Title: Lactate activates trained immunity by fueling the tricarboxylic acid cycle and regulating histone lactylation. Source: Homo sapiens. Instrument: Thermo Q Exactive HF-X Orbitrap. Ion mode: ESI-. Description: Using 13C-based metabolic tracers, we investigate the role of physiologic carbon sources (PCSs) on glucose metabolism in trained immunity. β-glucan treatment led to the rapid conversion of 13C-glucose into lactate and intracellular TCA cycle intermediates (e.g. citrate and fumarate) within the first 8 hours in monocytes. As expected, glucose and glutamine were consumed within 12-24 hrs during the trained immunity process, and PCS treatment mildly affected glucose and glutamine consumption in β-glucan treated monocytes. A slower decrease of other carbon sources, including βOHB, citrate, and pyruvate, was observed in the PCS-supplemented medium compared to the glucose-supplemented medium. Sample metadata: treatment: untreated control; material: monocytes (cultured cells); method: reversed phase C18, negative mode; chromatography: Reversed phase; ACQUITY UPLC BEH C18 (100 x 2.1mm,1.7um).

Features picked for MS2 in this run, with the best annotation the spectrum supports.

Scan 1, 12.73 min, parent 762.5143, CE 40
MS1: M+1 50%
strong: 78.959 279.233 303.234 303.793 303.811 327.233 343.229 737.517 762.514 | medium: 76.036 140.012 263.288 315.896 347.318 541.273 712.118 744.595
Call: Fragments are those of a phosphatidylethanolamine. Mass fits PE 18:2_20:4, C43H74NO8P, as [M-H]-. Double-bond positions are not determined.
Fragment ions: m/z 78.959 O3P-; m/z 140.012 C2H7NO4P-; m/z 279.233 C18H31O2-; m/z 303.234 C20H31O2-; m/z 327.233 C22H31O2-; m/z 343.229 C22H31O3-; m/z 347.318 C20H43O4-; m/z 762.514 C43H73NO8P- (precursor)

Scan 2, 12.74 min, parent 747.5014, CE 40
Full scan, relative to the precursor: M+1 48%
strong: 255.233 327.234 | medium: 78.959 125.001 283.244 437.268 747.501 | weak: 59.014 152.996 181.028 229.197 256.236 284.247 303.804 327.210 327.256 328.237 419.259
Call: The ion is C43H72O8P-. Class: Glycerophospholipids.
Fragment ions: m/z 59.014 C2H3O2-; m/z 78.959 O3P-; m/z 125.001 C2H6O4P-; m/z 181.028 C5H10O5P-; m/z 229.197 C17H25-; m/z 255.233 C16H31O2-; m/z 283.244 C21H31-; m/z 327.234 C22H31O2-; m/z 747.501 C43H72O8P- (precursor)

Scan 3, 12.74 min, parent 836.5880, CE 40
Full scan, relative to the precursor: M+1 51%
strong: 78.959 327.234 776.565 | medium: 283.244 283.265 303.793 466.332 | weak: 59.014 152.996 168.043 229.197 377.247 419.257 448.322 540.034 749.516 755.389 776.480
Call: Lipid PC O-38:6 (C46H82NO7P, [M+HCOO]-); chains and positions are not fixed.
Fragment ions: m/z 59.014 C2H3O2-; m/z 78.959 O3P-; m/z 152.996 C3H6O5P-; m/z 168.043 C4H11NO4P-; m/z 229.197 C17H25-; m/z 283.244 C21H31-; m/z 283.265 C18H35O2-; m/z 327.234 C22H31O2-; m/z 377.247 C19H38O5P-; m/z 419.257 C21H40O6P-; m/z 776.565 C45H79NO7P-

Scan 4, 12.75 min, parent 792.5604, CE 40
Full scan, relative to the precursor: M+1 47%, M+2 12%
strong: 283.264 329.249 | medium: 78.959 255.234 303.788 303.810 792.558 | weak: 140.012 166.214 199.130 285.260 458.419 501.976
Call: Head-group and chain ions give phosphatidylethanolamine: PE 18:0_22:5, C45H80NO8P, [M-H]-. Double-bond positions are not determined.
Fragment ions: m/z 78.959 O3P-; m/z 140.012 C2H7NO4P-; m/z 255.234 C16H31O2-; m/z 283.264 C18H35O2-; m/z 285.260 C21H33-; m/z 329.249 C22H33O2-; m/z 792.558 C45H79NO8P- (precursor)

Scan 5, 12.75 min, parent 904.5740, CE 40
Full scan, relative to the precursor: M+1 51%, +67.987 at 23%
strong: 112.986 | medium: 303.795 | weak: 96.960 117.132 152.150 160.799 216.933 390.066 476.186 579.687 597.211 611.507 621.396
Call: The ion is C48H84NNaO11P-. Another ion of the same compound would help confirm this.
Fragment ions: m/z 112.986 C2H2NaO4-; m/z 611.507 C40H67O4-; m/z 621.396 C35H58O7P-
